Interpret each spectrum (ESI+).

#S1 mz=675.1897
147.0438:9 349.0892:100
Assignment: Composition C30H36NaO16+; not identified further. (p = 0.99). Energy setting: 27.5.
Peak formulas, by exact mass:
  147.0438 = C9H7O2+
  349.0892 = C15H18NaO8+

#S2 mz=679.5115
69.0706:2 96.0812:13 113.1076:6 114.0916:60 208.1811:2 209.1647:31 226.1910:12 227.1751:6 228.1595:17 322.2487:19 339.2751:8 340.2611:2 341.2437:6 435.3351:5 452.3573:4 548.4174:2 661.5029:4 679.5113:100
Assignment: Composition C36H67N6O6+; not identified further. Class: Lactams. (p = 0.90). Energy setting: 27.5.
Peak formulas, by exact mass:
  69.0706 = C5H9+
  96.0812 = C6H10N+
  113.1076 = C6H13N2+
  114.0916 = C6H12NO+
  209.1647 = C12H21N2O+
  226.1910 = C12H24N3O+
  227.1751 = C12H23N2O2+
  228.1595 = C12H22NO3+
  322.2487 = C18H32N3O2+
  339.2751 = C18H35N4O2+
  341.2437 = C18H33N2O4+
  661.5029 = C36H65N6O5+ loss of H2O
  679.5113 = C36H67N6O6+ precursor

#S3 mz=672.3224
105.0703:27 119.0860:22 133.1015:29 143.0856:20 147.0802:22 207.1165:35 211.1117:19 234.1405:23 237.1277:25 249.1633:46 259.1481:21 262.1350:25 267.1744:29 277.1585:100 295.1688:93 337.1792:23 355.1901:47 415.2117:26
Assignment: C32H50NO14+; most likely C32H46O14 as [M+NH4]+. No structure assigned. (p = 0.98). Energy setting: 27.5.
Peak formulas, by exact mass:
  105.0703 = C8H9+
  119.0860 = C9H11+
  133.1015 = C10H13+
  143.0856 = C11H11+
  147.0802 = C10H11O+
  207.1165 = C16H15+
  211.1117 = C15H15O+
  234.1405 = C18H18+•
  237.1277 = C17H17O+
  249.1633 = C19H21+
  259.1481 = C20H19+
  262.1350 = C19H18O+•
  267.1744 = C19H23O+
  277.1585 = C20H21O+
  295.1688 = C20H23O2+
  337.1792 = C22H25O3+
  355.1901 = C22H27O4+
  415.2117 = C24H31O6+

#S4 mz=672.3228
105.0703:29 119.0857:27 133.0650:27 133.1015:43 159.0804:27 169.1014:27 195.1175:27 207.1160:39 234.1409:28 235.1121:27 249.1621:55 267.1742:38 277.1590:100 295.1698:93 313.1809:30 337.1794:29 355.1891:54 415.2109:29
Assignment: C32H50NO14+; most likely C32H46O14 as [M+NH4]+. No structure assigned. (p = 0.98). Energy setting: 27.5.
Peak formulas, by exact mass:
  105.0703 = C8H9+
  119.0857 = C9H11+
  133.0650 = C9H9O+
  133.1015 = C10H13+
  159.0804 = C11H11O+
  169.1014 = C13H13+
  195.1175 = C15H15+
  234.1409 = C18H18+•
  235.1121 = C17H15O+
  267.1742 = C19H23O+
  277.1590 = C20H21O+
  295.1698 = C20H23O2+
  313.1809 = C20H25O3+
  337.1794 = C22H25O3+
  415.2109 = C24H31O6+

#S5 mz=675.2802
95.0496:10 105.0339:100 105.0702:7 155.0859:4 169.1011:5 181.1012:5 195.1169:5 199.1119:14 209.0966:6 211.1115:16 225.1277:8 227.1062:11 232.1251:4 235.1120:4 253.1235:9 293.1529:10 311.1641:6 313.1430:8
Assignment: Composition C38H43O11+; not identified further. (p = 0.97). Energy setting: 27.5.
Peak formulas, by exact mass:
  95.0496 = C6H7O+
  105.0339 = C7H5O+
  105.0702 = C8H9+
  155.0859 = C12H11+
  169.1011 = C13H13+
  181.1012 = C14H13+
  195.1169 = C15H15+
  199.1119 = C14H15O+
  209.0966 = C15H13O+
  211.1115 = C15H15O+
  225.1277 = C16H17O+
  227.1062 = C15H15O2+
  235.1120 = C17H15O+
  253.1235 = C17H17O2+
  293.1529 = C20H21O2+
  311.1641 = C20H23O3+
  313.1430 = C19H21O4+

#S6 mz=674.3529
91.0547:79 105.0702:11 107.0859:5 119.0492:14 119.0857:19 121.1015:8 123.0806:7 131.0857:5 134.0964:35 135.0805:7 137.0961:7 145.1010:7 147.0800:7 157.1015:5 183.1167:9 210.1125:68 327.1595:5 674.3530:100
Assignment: Composition C36H52NO11+; not identified further. (p = 0.99). Energy setting: 27.5.
Peak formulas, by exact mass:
  91.0547 = C7H7+
  105.0702 = C8H9+
  107.0859 = C8H11+
  119.0492 = C8H7O+
  119.0857 = C9H11+
  121.1015 = C9H13+
  123.0806 = C8H11O+
  131.0857 = C10H11+
  134.0964 = C9H12N+
  135.0805 = C9H11O+
  137.0961 = C9H13O+
  145.1010 = C11H13+
  147.0800 = C10H11O+
  157.1015 = C12H13+
  183.1167 = C14H15+
  210.1125 = C11H16NO3+
  327.1595 = C20H23O4+
  674.3530 = C36H52NO11+ precursor

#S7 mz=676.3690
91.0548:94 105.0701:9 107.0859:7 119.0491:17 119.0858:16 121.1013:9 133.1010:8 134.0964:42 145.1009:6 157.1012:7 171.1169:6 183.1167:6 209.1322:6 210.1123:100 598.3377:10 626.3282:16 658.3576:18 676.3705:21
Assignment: C36H54NO11+; most likely C36H53NO11 as [M+H]+. No structure assigned. (p = 0.98). Energy setting: 27.5.
Peak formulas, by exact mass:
  91.0548 = C7H7+
  105.0701 = C8H9+
  107.0859 = C8H11+
  119.0491 = C8H7O+
  119.0858 = C9H11+
  121.1013 = C9H13+
  133.1010 = C10H13+
  134.0964 = C9H12N+
  145.1009 = C11H13+
  157.1012 = C12H13+
  171.1169 = C13H15+
  183.1167 = C14H15+
  209.1322 = C16H17+
  210.1123 = C11H16NO3+
  598.3377 = C34H48NO8+ loss of C2H6O3
  658.3576 = C36H52NO10+ loss of H2O
  676.3705 = C36H54NO11+ precursor

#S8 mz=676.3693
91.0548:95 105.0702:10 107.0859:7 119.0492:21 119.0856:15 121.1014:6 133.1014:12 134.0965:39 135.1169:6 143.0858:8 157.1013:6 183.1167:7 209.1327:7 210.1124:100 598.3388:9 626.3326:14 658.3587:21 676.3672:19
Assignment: C36H54NO11+; most likely C36H53NO11 as [M+H]+. No structure assigned. (p = 0.98). Energy setting: 27.5.
Peak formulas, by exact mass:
  91.0548 = C7H7+
  105.0702 = C8H9+
  107.0859 = C8H11+
  119.0492 = C8H7O+
  119.0856 = C9H11+
  121.1014 = C9H13+
  133.1014 = C10H13+
  134.0965 = C9H12N+
  135.1169 = C10H15+
  143.0858 = C11H11+
  157.1013 = C12H13+
  183.1167 = C14H15+
  209.1327 = C16H17+
  210.1124 = C11H16NO3+
  598.3388 = C34H48NO8+ loss of C2H6O3
  626.3326 = C35H48NO9+ loss of CH6O2
  658.3587 = C36H52NO10+ loss of H2O
  676.3672 = C36H54NO11+ precursor

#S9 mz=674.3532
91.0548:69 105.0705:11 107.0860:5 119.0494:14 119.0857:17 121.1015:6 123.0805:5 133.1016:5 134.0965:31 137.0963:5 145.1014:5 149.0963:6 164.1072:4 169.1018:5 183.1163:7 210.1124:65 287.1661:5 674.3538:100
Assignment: Composition C36H52NO11+; not identified further. (p = 0.99). Energy setting: 27.5.
Peak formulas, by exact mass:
  91.0548 = C7H7+
  105.0705 = C8H9+
  107.0860 = C8H11+
  119.0494 = C8H7O+
  119.0857 = C9H11+
  121.1015 = C9H13+
  123.0805 = C8H11O+
  133.1016 = C10H13+
  134.0965 = C9H12N+
  137.0963 = C9H13O+
  145.1014 = C11H13+
  149.0963 = C10H13O+
  164.1072 = C10H14NO+
  169.1018 = C13H13+
  183.1163 = C14H15+
  210.1124 = C11H16NO3+
  674.3538 = C36H52NO11+ precursor

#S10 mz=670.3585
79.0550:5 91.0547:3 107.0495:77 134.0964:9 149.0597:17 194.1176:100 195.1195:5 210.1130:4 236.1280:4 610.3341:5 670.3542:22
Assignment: C37H52NO10+; most likely C37H51NO10 as [M+H]+. No structure assigned. (p = 0.99). Energy setting: 27.5.
Peak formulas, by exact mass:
  79.0550 = C6H7+
  107.0495 = C7H7O+
  134.0964 = C9H12N+
  149.0597 = C9H9O2+
  194.1176 = C11H16NO2+
  670.3542 = C37H52NO10+ precursor

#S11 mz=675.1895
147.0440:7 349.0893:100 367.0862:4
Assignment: Composition C30H36NaO16+; not identified further. (p = 0.99). Energy setting: 27.5.
Peak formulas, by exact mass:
  147.0440 = C9H7O2+
  349.0893 = C15H18NaO8+

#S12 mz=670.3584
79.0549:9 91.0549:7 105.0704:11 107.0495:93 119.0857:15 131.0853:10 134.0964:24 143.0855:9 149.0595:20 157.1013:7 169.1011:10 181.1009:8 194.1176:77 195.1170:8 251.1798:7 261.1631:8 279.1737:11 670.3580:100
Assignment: C37H52NO10+; most likely C37H51NO10 as [M+H]+. No structure assigned. (p = 0.95). Energy setting: 27.5.
Peak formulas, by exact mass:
  79.0549 = C6H7+
  91.0549 = C7H7+
  105.0704 = C8H9+
  107.0495 = C7H7O+
  119.0857 = C9H11+
  131.0853 = C10H11+
  134.0964 = C9H12N+
  143.0855 = C11H11+
  149.0595 = C9H9O2+
  157.1013 = C12H13+
  169.1011 = C13H13+
  181.1009 = C14H13+
  194.1176 = C11H16NO2+
  195.1170 = C15H15+
  251.1798 = C19H23+
  261.1631 = C20H21+
  279.1737 = C20H23O+
  670.3580 = C37H52NO10+ precursor

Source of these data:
Study organism: Taxus wallichiana var. chinensis
Instrument: Q Exactive
Project: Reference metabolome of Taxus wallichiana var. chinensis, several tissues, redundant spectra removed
